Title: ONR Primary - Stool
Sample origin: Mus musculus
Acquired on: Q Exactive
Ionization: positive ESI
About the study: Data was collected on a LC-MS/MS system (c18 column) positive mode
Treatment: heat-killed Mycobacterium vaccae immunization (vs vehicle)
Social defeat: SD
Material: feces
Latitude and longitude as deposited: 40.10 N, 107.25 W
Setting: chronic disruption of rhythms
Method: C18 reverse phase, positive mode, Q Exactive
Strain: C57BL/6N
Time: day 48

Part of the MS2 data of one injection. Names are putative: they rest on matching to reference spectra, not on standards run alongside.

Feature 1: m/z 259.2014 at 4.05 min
• 259.2021 → 16.72 C13H27N2O3+ (precursor)
• 243.1788 → 3.22
• 242.2003 → 3.50
• 242.1751 → 100.00 C13H24NO3+ (loss of NH3)
• 241.1908 → 6.63
• 213.1955 → 13.85
• 212.1663 → 2.62
• 196.1694 → 11.71
• 168.1747 → 2.00
• 155.1430 → 9.52 C10H19O+
• 105.0658 → 50.15 C3H9N2O2+
• 95.0856 → 6.61 C7H11+
• 88.0393 → 27.22 C3H6NO2+
• 85.1014 → 2.61 C6H13+
• 81.0700 → 6.36 C6H9+
• 71.0859 → 7.81 C5H11+
• 59.0608 → 13.26 C2H7N2+
• 57.0704 → 3.05 C4H9+
Annotation: Level 3: related to the [M+H]+ ion of Asn-C10:0, CCCCCCCCCC(=O)NC(CC(N)=O)C(=O)O, with -CO (-27.9949 Da). Formula C13H26N2O3, [M+H]+. Treat the relationship as a lead only.

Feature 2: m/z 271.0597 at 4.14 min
• 271.0599 → 100.00 C15H11O5+ (precursor)
• 215.0707 → 2.31 C13H11O3+ (loss of C2O2)
• 175.1749 → 2.21
• 167.0339 → 10.66 C8H7O4+
• 131.0490 → 10.55 C9H7O+
• 83.0540 → 2.00
• 80.8999 → 1.99
• 63.9429 → 2.02
Annotation: Composition C15H11O5+; not identified further. (p = 0.94)

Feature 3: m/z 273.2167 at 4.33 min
• 273.2171 → 22.35 C14H29N2O3+ (precursor)
• 257.1932 → 3.91
• 256.1908 → 100.00 C14H26NO3+ (loss of NH3)
• 255.2073 → 3.35
• 247.2446 → 2.68
• 227.2121 → 9.10 C13H27N2O+ (loss of CH2O2)
• 210.1855 → 12.87 C13H24NO+ (loss of CH5NO2)
• 173.1865 → 2.65
• 145.1012 → 2.63
• 115.0768 → 2.55
• 109.1014 → 3.49
• 105.0658 → 48.58 C3H9N2O2+
• 95.0856 → 16.22 C7H11+
• 88.0394 → 21.06 C3H6NO2+
• 81.0700 → 8.89 C6H9+
• 67.0540 → 3.31
• 61.0690 → 2.03
• 59.0608 → 14.83 C2H7N2+
• 57.0702 → 2.04
Annotation: C14H29N2O3+; most likely C14H28N2O3 as [M+H]+. No structure assigned. Likely class: Carboxylic acids and derivatives. (p = 0.99)

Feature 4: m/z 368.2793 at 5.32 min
• 368.2796 → 41.94 C21H38NO4+ (precursor)
• 351.1620 → 2.63
• 231.0679 → 2.13
• 189.1639 → 2.94
• 144.1020 → 2.81
• 133.1013 → 2.75
• 85.0285 → 100.00 C4H5O2+
• 81.0701 → 2.78
• 69.0703 → 2.27
• 60.0813 → 14.16 C3H10N+
• 55.0547 → 2.10
Annotation: Composition C21H38NO4+; not identified further. (p = 0.99)

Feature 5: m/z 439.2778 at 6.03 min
• 439.2780 → 100.00 C21H40N2NaO6+ (precursor)
• 421.2653 → 5.84
• 412.3355 → 6.04
• 352.2460 → 22.56 C18H35NNaO4+ (loss of C3H5NO2)
• 223.8994 → 4.96
• 128.0320 → 24.05 C3H7NNaO3+
• 77.0225 → 4.52 C2H5O3+
Annotation: C21H40N2NaO6+; most likely C21H40N2O6 as [M+Na]+. No structure assigned. Likely class: Carboxylic acids and derivatives. (p = 0.96).
Structure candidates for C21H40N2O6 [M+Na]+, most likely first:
CCCCCCCCCCCCCC(O)CC(=O)NCC(=O)NC(CO)C(=O)O (in silico) 0.07
CC(C)CCCCCCCCCCC(O)CC(=O)NCC(=O)NC(CO)C(=O)O (in silico) 0.05
other 0.88

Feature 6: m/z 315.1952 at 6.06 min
• 315.1951 → 50.88 C20H27O3+ (precursor)
• 269.1904 → 3.10 C19H25O+ (loss of CH2O2)
• 227.1436 → 3.02 C16H19O+ (loss of C4H8O2)
• 213.1283 → 2.55 C15H17O+
• 199.1115 → 10.11 C14H15O+
• 188.1153 → 2.13
• 187.1120 → 100.00 C13H15O+
• 147.0808 → 2.33 C10H11O+
• 131.0855 → 3.56 C10H11+
Annotation: 1,4a-dimethyl-9-oxo-7-propan-2-yl-3,4,10,10a-tetrahydro-2H-phenanthrene-1-carboxylic acid, C20H26O3, [M+H]+, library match (level 2). SMILES CC(C)c1ccc2c(c1)C(=O)CC1C(C)(C(=O)O)CCCC21C

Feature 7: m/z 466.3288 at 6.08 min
• 466.3304 → 69.24 C23H49NO6P+ (precursor)
• 407.4261 → 4.90
• 240.0995 → 20.46 C8H19NO5P+
• 236.2173 → 5.01
• 231.7988 → 5.07
• 184.0733 → 23.94 C5H15NO4P+
• 181.0262 → 25.39 C5H10O5P+
• 162.0878 → 4.48
• 156.8999 → 5.07
• 155.0105 → 22.45 C3H8O5P+
• 139.0690 → 4.12
• 124.9999 → 21.91 C2H6O4P+
• 104.1071 → 100.00 C5H14NO+
• 98.9841 → 6.56 H4O4P+
• 86.0964 → 43.12 C5H12N+
• 60.0812 → 5.13 C3H10N+
• 58.9374 → 4.22
Annotation: Lipid LPC O-15:1 (C23H48NO6P, [M+H]+); chains and positions are not fixed. (p = 0.96)

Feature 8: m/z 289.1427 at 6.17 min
• 289.1425 → 56.79 C17H21O4+ (precursor)
• 233.0811 → 100.00 C13H13O4+ (loss of C4H8)
• 99.9345 → 4.48
• 94.8620 → 4.71
• 90.9768 → 37.21
Annotation: Composition C17H21O4+; not identified further. (p = 0.94).
Structure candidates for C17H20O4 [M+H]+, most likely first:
CCCc1cc(=O)oc2cc(O)c3c(c12)OC(C)(C)CC3 0.08
CCc1cc(=O)oc2c3c(cc(OC)c12)OC(C)(C)CC3 0.06
2,6-dimethoxy-5-methyl-3-(3-methylbut-2-enyl)chromen-4-one, COc1ccc2oc(OC)c(CC=C(C)C)c(=O)c2c1C 0.05
other 0.81

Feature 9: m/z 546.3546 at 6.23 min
• 542.8967 → 3.11
• 224.9469 → 2.62
• 193.0646 → 2.77
• 184.0733 → 100.00 C5H15NO4P+
• 124.9998 → 5.88 C2H6O4P+
• 104.1070 → 82.86 C5H14NO+
• 86.0966 → 22.34 C5H12N+
• 67.0152 → 2.03
• 60.0812 → 5.24 C3H10N+
Annotation: Fragments are those of a lysophosphatidylcholine. Mass fits LPC 20:3, C28H52NO7P, as [M+H]+. The chain is known only by its carbons and double bonds.

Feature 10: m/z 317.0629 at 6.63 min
• 287.8725 → 6.46
• 243.0272 → 7.75 C6H12O8P+ (loss of C3H6O2)
• 236.9223 → 6.41
• 207.0061 → 10.43 C6H8O6P+
• 173.0214 → 12.61 C3H10O6P+
• 127.0392 → 6.04 C6H7O3+
• 109.0288 → 43.51 C6H5O2+
• 101.9487 → 5.48
• 98.9841 → 100.00 H4O4P+
• 97.0282 → 7.55 C5H5O2+
• 91.9138 → 7.86
• 91.9084 → 5.82
• 57.0340 → 4.28 C3H5O+
Annotation: Composition C9H18O10P+; not identified further. (p = 1.00)

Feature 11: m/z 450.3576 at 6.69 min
• 450.3600 → 60.16 C27H48NO4+ (precursor)
• 150.9258 → 5.90
• 125.1414 → 5.88
• 95.0854 → 13.99 C7H11+
• 85.0285 → 100.00 C4H5O2+
• 81.0702 → 13.10 C6H9+
• 69.0701 → 7.00 C5H9+
• 67.0547 → 6.52 C5H7+
• 60.0812 → 8.79 C3H10N+
Annotation: Composition C27H48NO4+; not identified further. Likely class: Fatty Acyls. (p = 1.00)

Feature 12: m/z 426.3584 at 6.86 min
• 426.3573 → 33.62 C25H48NO4+ (precursor)
• 85.0285 → 100.00 C4H5O2+
• 60.0813 → 14.97 C3H10N+
Annotation: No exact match. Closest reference: CAR 16:0 ([M+H]+ 400.3421), shifted by +26.0157 (+C2H2). Ion C25H48NO4+, neutral C25H47NO4. Reads as C2H2 more (two carbons and a double bond).

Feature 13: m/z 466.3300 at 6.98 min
• 466.3301 → 17.20 C23H49NO6P+ (precursor)
• 448.3186 → 20.67 C23H47NO5P+ (loss of H2O)
• 370.2555 → 3.88
• 312.3250 → 43.46 C20H42NO+
• 294.3148 → 100.00 C20H40N+
• 242.2982 → 3.73
• 167.1923 → 3.95
• 131.1200 → 3.51
• 84.0809 → 5.62 C5H10N+
Annotation: C23H49NO6P+; most likely C23H48NO6P as [M+H]+. No structure assigned. (p = 0.96)

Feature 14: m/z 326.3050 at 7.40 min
• 326.3055 → 21.79 C20H40NO2+ (precursor)
• 286.1837 → 5.03
• 277.1643 → 5.02
• 243.8760 → 3.96
• 184.1707 → 3.74
• 154.9087 → 3.41
• 91.9125 → 3.76
• 83.0857 → 5.84 C6H11+
• 69.0702 → 3.88
• 62.0604 → 100.00 C2H8NO+
Annotation: [M+H]+ of NAE 18:1, C20H39NO2 (rule-based lipid annotation). Double-bond position and branching are not determined.

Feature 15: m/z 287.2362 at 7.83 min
• 287.2366 → 100.00 C20H31O+ (precursor)
• 269.2261 → 35.77 C20H29+ (loss of H2O)
• 243.2106 → 11.79 C18H27+ (loss of C2H4O)
• 157.1009 → 9.56 C12H13+
• 149.8726 → 6.21
• 145.1012 → 8.70 C11H13+
• 131.0854 → 25.44 C10H11+
• 117.0697 → 9.25 C9H9+
• 107.0855 → 5.29 C8H11+
• 107.0309 → 5.48
• 105.0701 → 26.42 C8H9+
• 101.1104 → 5.74
• 91.0545 → 6.04 C7H7+
• 87.1154 → 5.61
• 71.0859 → 8.51 C5H11+
• 52.9442 → 4.44
Annotation: Composition C20H31O+; not identified further. Likely class: Fatty Acyls. (p = 1.00)

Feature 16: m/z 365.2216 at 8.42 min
• 365.2212 → 100.00 C23H29N2O2+ (precursor)
• 350.1991 → 29.37 C22H26N2O2+•
• 290.2989 → 7.34
• 266.1000 → 41.11
• 265.0969 → 52.44 C16H13N2O2+
• 253.0961 → 66.75 C15H13N2O2+
• 252.0885 → 54.79 C15H12N2O2+•
• 251.0816 → 93.90 C15H11N2O2+
• 235.0871 → 9.67 C15H11N2O+
• 231.7583 → 6.82
• 155.1928 → 6.03
• 53.0312 → 5.15
Annotation: C23H29N2O2+; most likely C23H28N2O2 as [M+H]+. No structure assigned. Likely class: Anthracenes. (p = 0.98).
Structure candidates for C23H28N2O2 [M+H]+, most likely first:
1-(methylamino)-4-(octylamino)anthracene-9,10-dione, CCCCCCCCNc1ccc(NC)c2c1C(=O)c1ccccc1C2=O 0.47
1-(2-ethylhexylamino)-4-(methylamino)anthracene-9,10-dione, CCCCC(CC)CNc1ccc(NC)c2c1C(=O)c1ccccc1C2=O 0.18
other 0.35

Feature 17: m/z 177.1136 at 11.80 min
• 177.1136 → 100.00 C9H13N4+ (precursor)
• 161.0711 → 1.68
• 160.1099 → 1.30
• 160.0873 → 6.26 C9H10N3+ (loss of NH3)
• 153.9804 → 3.12
• 150.1023 → 6.90 C8H12N3+ (loss of HCN)
• 149.1191 → 1.35
• 149.0822 → 2.13 C7H9N4+ (loss of C2H4)
• 148.1124 → 2.40
• 148.0865 → 6.32 C8H10N3+ (loss of CH3N)
• 137.1046 → 1.43
• 137.0946 → 4.68 C7H11N3+•
• 136.0867 → 13.37 C7H10N3+ (loss of C2H3N)
• 135.0918 → 6.88 C8H11N2+ (loss of CH2N2)
• 134.0713 → 1.31 C7H8N3+ (loss of C2H5N)
• 124.0870 → 1.41 C6H10N3+ (loss of C3H3N)
• 119.0594 → 1.67
• 119.0489 → 9.21
• 117.8966 → 1.41
• 95.0604 → 5.26 C5H7N2+ (loss of C4H6N2)
• 91.0543 → 1.13 C7H7+ (loss of C2H6N4)
• 90.0369 → 1.06
• 72.9602 → 1.16
• 58.0656 → 5.35 C3H8N+
Annotation: Composition C9H13N4+; not identified further. (p = 0.93)

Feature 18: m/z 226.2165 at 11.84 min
• 226.2166 → 100.00 C14H28NO+ (precursor)
• 184.8886 → 13.31
• 184.2061 → 31.84 C12H26N+ (loss of C2H2O)
• 97.1010 → 14.05 C7H13+
• 83.0857 → 17.32 C6H11+
• 82.1144 → 7.28
• 69.0704 → 8.96 C5H9+
• 60.0448 → 15.54 C2H6NO+
• 50.0492 → 5.90
Annotation: Composition C14H28NO+; not identified further. (p = 1.00)
